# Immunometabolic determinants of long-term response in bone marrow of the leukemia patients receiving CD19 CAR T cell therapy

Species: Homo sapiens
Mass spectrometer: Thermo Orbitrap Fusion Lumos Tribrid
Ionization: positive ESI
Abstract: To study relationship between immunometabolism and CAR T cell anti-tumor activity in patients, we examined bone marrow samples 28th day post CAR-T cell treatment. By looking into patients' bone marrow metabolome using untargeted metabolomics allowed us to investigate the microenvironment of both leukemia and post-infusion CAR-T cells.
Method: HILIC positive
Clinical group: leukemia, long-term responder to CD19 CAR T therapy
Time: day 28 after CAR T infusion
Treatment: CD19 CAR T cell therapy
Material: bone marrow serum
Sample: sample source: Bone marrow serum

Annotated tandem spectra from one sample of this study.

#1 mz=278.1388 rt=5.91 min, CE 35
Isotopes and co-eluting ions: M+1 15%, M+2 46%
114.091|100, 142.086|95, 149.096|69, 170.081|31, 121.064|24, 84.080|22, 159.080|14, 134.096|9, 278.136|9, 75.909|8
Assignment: Ion formula C15H20NO4+; adduct and structure open. (p = 0.99).
Peaks:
  278.136 C15H20NO4+ (precursor)
  170.081 C8H12NO3+
  159.080 C11H11O+
  149.096 C10H13O+
  142.086 C7H12NO2+
  134.096 C9H12N+
  121.064 C8H9O+
  114.091 C6H12NO+
  84.080 C5H10N+

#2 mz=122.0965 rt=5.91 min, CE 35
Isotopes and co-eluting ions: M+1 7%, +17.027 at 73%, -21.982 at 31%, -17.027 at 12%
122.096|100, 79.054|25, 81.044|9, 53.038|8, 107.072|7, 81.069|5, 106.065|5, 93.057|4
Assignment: Likely formula C8H11N ([M+H]+, ion C8H12N+). (p = 0.93).
Peaks:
  122.096 C8H12N+ (precursor)
  107.072 C7H9N+•
  106.065 C7H8N+
  93.057 C6H7N+•
  81.069 C6H9+
  79.054 C6H7+
  53.038 C4H5+
Structure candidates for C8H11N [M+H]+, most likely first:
  0.27 2,4,6-Trimethylpyridine, Cc1cc(C)nc(C)c1
  0.15 2,3,6-trimethylpyridine, Cc1ccc(C)c(C)n1
  0.58 something else

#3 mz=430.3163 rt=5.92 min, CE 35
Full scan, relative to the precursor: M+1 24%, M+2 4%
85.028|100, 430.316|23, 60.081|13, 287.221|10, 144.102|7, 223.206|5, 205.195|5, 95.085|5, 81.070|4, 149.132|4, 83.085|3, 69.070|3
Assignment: Level 3: CAR 16:1;O2 | C23H43NO6 | [M+H]+.
Peaks:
  430.316 C23H44NO6+ (precursor)
  287.221 C16H31O4+
  223.206 C15H27O+
  205.195 C15H25+
  144.102 C7H14NO2+
  95.085 C7H11+
  85.028 C4H5O2+
  81.070 C6H9+
  60.081 C3H10N+

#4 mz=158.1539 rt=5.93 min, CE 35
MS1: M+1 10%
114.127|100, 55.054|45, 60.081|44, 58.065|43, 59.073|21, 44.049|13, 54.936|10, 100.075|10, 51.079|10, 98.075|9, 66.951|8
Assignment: Ion formula C9H20NO+; adduct and structure open. (p = 0.99).
Peaks:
  114.127 C7H16N+
  100.075 C5H10NO+
  60.081 C3H10N+
  58.065 C3H8N+
  55.054 C4H7+
  44.049 C2H6N+
Structure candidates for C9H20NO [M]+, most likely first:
  0.06 CCCCC(C=O)[N+](C)(C)C (in silico)
  0.06 trimethyl(2-oxohexyl)azanium, CCCCC(=O)C[N+](C)(C)C
  0.03 CC(C)CC(C=O)[N+](C)(C)C (in silico)
  0.85 something else

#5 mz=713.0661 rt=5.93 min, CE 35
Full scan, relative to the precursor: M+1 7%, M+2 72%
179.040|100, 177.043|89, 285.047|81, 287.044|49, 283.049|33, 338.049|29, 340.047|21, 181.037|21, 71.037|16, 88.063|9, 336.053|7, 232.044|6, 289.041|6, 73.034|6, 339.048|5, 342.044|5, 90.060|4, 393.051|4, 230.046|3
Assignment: No confident match or formula.
